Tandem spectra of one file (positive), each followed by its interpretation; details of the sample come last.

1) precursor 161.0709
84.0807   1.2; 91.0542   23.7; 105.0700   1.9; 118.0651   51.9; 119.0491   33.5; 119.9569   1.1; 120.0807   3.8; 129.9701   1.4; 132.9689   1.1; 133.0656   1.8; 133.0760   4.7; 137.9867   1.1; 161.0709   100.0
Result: Ion formula C9H9N2O+; adduct and structure open. (p = 1.00). Observed at 8.1 min.
Peaks: 161.0709 = precursor | 133.0760 = C8H9N2+ loss of CO | 119.0491 = C8H7O+ loss of CH2N2 | 118.0651 = C8H8N+ loss of HNCO | 91.0542 = C7H7+ loss of C2H2N2O

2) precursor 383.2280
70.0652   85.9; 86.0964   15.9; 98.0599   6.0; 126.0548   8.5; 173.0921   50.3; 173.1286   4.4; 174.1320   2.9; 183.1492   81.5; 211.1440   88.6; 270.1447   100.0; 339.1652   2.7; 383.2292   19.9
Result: Likely formula C18H30N4O5 ([M+H]+, ion C18H31N4O5+). Likely class: Polypeptides. (p = 1.00). Observed at 8.1 min.
Peaks: 383.2292 = precursor | 270.1447 = C12H20N3O4+ | 211.1440 = C11H19N2O2+ | 183.1492 = C10H19N2O+ | 173.1286 = C8H17N2O2+ | 173.0921 = C7H13N2O3+ | 126.0548 = C6H8NO2+ | 98.0599 = C5H8NO+ | 86.0964 = C5H12N+ | 70.0652 = C4H8N+

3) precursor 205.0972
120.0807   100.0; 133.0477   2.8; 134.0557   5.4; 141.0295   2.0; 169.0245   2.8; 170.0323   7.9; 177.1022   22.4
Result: Ion formula C11H13N2O2+; adduct and structure open. May be an in-source fragment. (p = 0.98). Observed at 8.1 min.
Peaks: 177.1022 = C10H13N2O+ loss of CO | 120.0807 = C8H10N+ loss of C3H3NO2

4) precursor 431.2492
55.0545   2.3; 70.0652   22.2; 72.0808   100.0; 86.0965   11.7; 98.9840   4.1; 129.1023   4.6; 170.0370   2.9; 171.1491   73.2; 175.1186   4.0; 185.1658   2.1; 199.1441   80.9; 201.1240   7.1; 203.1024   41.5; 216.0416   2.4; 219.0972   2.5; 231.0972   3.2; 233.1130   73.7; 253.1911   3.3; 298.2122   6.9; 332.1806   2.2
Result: Likely formula C19H34N4O7 ([M+H]+, ion C19H35N4O7+). Likely class: Polypeptides. (p = 0.96). Observed at 8.1 min.
Peaks: 298.2122 = C15H28N3O3+ | 233.1130 = C9H17N2O5+ | 203.1024 = C8H15N2O4+ | 201.1240 = C9H17N2O3+ | 199.1441 = C10H19N2O2+ | 175.1186 = C6H15N4O2+ | 171.1491 = C9H19N2O+ | 129.1023 = C6H13N2O+ | 86.0965 = C5H12N+ | 72.0808 = C4H10N+ | 70.0652 = C4H8N+
Candidates for C19H34N4O7 [M+H]+, with the chance of each: CC(C)C(N)C(=O)NC(C(=O)NC(CC(=O)O)C(=O)NC(C(=O)O)C(C)C)C(C)C (in silico) (16%) | not listed (84%)

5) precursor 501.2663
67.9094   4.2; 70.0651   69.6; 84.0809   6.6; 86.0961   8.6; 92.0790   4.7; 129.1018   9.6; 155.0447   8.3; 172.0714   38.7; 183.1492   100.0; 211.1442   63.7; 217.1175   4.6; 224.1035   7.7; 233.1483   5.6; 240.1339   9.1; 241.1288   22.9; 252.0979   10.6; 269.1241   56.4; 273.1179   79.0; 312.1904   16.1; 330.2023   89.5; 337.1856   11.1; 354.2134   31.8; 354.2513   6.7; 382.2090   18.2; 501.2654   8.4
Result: Likely formula C21H36N6O8 ([M+H]+, ion C21H37N6O8+). Likely class: Polypeptides. (p = 1.00). Observed at 8.1 min.
Peaks: 501.2654 = precursor | 382.2090 = C17H28N5O5+ | 337.1856 = C15H29O8+ | 330.2023 = C15H28N3O5+ | 312.1904 = C13H24N6O3+• | 269.1241 = C11H17N4O4+ | 252.0979 = C11H14N3O4+ | 240.1339 = C11H18N3O3+ | 224.1035 = C10H14N3O3+ | 217.1175 = C9H17N2O4+ | 211.1442 = C11H19N2O2+ | 183.1492 = C10H19N2O+ | 172.0714 = C6H10N3O3+ | 155.0447 = C6H7N2O3+ | 129.1018 = C6H13N2O+ | 86.0961 = C5H12N+ | 84.0809 = C5H10N+ | 70.0651 = C4H8N+

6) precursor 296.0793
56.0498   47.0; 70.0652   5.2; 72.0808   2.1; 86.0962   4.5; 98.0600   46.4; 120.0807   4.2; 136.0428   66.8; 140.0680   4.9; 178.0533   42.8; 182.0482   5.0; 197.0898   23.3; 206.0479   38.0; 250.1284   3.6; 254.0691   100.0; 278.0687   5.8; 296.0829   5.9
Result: Ion formula probably C10H18NO7S+. (p = 0.51). Observed at 8.1 min.
Peaks: 296.0829 = precursor | 278.0687 = C10H16NO6S+ loss of H2O | 254.0691 = C8H16NO6S+ loss of C2H2O | 206.0479 = C7H12NO4S+ loss of C3H6O3 | 182.0482 = C5H12NO4S+ | 178.0533 = C6H12NO3S+ | 136.0428 = C4H10NO2S+ | 120.0807 = C8H10N+ | 98.0600 = C5H8NO+ | 86.0962 = C5H12N+ | 70.0652 = C4H8N+ | 56.0498 = C3H6N+

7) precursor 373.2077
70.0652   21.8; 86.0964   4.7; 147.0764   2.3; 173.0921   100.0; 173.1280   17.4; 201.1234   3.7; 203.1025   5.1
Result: Likely formula C16H28N4O6 ([M+H]+, ion C16H29N4O6+). (p = 0.99). Observed at 8.1 min.
Peaks: 203.1025 = C8H15N2O4+ | 173.1280 = C8H17N2O2+ | 173.0921 = C7H13N2O3+ | 86.0964 = C5H12N+ | 70.0652 = C4H8N+
Candidates for C16H28N4O6 [M+H]+, with the chance of each: CC(C)CC(NC(=O)C(N)CO)C(=O)N1CCCC1C(=O)NCC(=O)O (in silico) (6%) | CC(C)CC(N)C(=O)NC(CO)C(=O)N1CCCC1C(=O)NCC(=O)O (in silico) (4%) | CCC(C)C(NC(=O)C(N)CO)C(=O)N1CCCC1C(=O)NCC(=O)O (in silico) (4%) | not listed (86%)

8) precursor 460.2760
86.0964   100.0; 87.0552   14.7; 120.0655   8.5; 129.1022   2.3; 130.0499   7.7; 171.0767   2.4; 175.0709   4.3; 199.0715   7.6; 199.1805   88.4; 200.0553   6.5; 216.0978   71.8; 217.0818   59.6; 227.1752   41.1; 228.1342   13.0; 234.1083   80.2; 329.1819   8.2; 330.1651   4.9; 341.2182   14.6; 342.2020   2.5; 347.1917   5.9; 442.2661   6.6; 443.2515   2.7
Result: Likely formula C20H37N5O7 ([M+H]+, ion C20H38N5O7+). Likely class: Polypeptides. (p = 0.99). Observed at 8.1 min.
Peaks: 442.2661 = C20H36N5O6+ loss of H2O | 347.1917 = C14H27N4O6+ | 341.2182 = C16H29N4O4+ | 330.1651 = C14H24N3O6+ | 329.1819 = C14H25N4O5+ | 234.1083 = C8H16N3O5+ | 228.1342 = C10H18N3O3+ | 227.1752 = C12H23N2O2+ | 217.0818 = C8H13N2O5+ | 216.0978 = C8H14N3O4+ | 200.0553 = C8H10NO5+ | 199.1805 = C11H23N2O+ | 199.0715 = C8H11N2O4+ | 175.0709 = C6H11N2O4+ | 130.0499 = C5H8NO3+ | 120.0655 = C4H10NO3+ | 87.0552 = C3H7N2O+ | 86.0964 = C5H12N+

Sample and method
Sample origin: Homo sapiens
This injection: material: vaginal fluid; method: LC-MS/MS positive, data-dependent MS2 setting IE1
Dataset: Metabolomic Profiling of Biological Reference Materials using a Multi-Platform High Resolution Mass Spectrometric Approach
Keywords: Metabolomics, Biofluid
Repository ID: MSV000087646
